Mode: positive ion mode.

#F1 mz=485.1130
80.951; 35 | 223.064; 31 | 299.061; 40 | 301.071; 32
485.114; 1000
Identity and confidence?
Composition C23H21F3N2NaO3S+; not identified further. Another ion of the same compound would help confirm this. RT 7.8 min.

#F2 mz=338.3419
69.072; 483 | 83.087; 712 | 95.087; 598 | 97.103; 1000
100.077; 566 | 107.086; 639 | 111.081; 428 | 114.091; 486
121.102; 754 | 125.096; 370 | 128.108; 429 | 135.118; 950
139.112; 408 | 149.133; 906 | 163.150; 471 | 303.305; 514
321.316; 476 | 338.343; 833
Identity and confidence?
Composition C22H44NO+; not identified further. Class: Fatty Acyls. RT 9.2 min.
Assigned peaks: 69.072 C5H9+ | 83.087 C6H11+ | 95.087 C7H11+ | 97.103 C7H13+ | 100.077 C5H10NO+ | 107.086 C8H11+ | 111.081 C7H11O+ | 114.091 C6H12NO+ | 121.102 C9H13+ | 125.096 C8H13O+ | 128.108 C7H14NO+ | 135.118 C10H15+ | 139.112 C9H15O+ | 149.133 C11H17+ | 163.150 C12H19+ | 303.305 C22H39+ (H2O + NH3 lost) | 321.316 C22H41O+ (NH3 lost) | 338.343 C22H44NO+ precursor

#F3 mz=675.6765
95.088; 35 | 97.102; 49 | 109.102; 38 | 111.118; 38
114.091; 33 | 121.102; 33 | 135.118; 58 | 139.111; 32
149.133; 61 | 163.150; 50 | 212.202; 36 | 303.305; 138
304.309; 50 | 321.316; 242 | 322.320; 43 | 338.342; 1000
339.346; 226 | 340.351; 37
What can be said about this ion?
Composition C44H87N2O2+; not identified further. Class: Fatty Acyls. RT 9.2 min.
Assigned peaks: 97.102 C7H13+ | 135.118 C10H15+ | 149.133 C11H17+ | 163.150 C12H19+ | 321.316 C22H41O+ | 338.342 C22H44NO+

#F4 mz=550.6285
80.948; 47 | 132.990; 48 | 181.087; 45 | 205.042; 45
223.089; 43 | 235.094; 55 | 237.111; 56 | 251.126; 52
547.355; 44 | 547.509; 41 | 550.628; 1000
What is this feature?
No confident match or formula. RT 11.6 min.

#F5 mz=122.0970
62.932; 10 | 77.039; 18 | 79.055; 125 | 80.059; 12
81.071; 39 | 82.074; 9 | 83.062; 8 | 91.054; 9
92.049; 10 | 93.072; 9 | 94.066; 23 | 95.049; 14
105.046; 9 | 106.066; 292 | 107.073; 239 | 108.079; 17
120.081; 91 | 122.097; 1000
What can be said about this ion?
Level 3: related to the [M+H]+ ion of 3,5-Dimethylpyridine, Cc1cncc(C)c1, with +CH2 (+14.0157 Da). Ion C8H12N+, neutral C8H11N. Most simply one more CH2 (methylated form or homolog), position undetermined. Treat the relationship as a lead only. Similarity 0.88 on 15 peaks. RT 12.1 min.
Assigned peaks: 77.039 C6H5+ (C2H7N lost) | 79.055 C6H7+ (C2H5N lost) | 81.071 C6H9+ (C2H3N lost) | 91.054 C7H7+ (CH5N lost) | 92.049 C6H6N+ (C2H6 lost) | 93.072 C7H9+ (CH3N lost) | 94.066 C6H8N+ (C2H4 lost) | 106.066 C7H8N+ (CH4 lost) | 122.097 C8H12N+ precursor

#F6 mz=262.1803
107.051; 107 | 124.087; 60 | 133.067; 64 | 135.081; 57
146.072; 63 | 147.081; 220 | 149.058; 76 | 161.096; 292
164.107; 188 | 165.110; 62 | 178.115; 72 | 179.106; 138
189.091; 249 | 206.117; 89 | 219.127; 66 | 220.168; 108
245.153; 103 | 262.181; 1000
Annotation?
Composition C16H24NO2+; not identified further. RT 12.1 min.
Assigned peaks: 107.051 C7H7O+ | 133.067 C9H9O+ | 135.081 C9H11O+ | 147.081 C10H11O+ | 149.058 C9H9O2+ | 161.096 C11H13O+ | 164.107 C10H14NO+ (C6H10O lost) | 179.106 C11H15O2+ (C5H9N lost) | 189.091 C12H13O2+ (C4H11N lost) | 206.117 C12H16NO2+ (C4H8 lost) | 220.168 C14H22NO+ (C2H2O lost) | 245.153 C16H21O2+ (NH3 lost) | 262.181 C16H24NO2+ precursor

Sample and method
Instrument: maXis
Run type: pooled QC
Title: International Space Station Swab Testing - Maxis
Keywords: International Space Station, ISS, Swabs, Test
Accession: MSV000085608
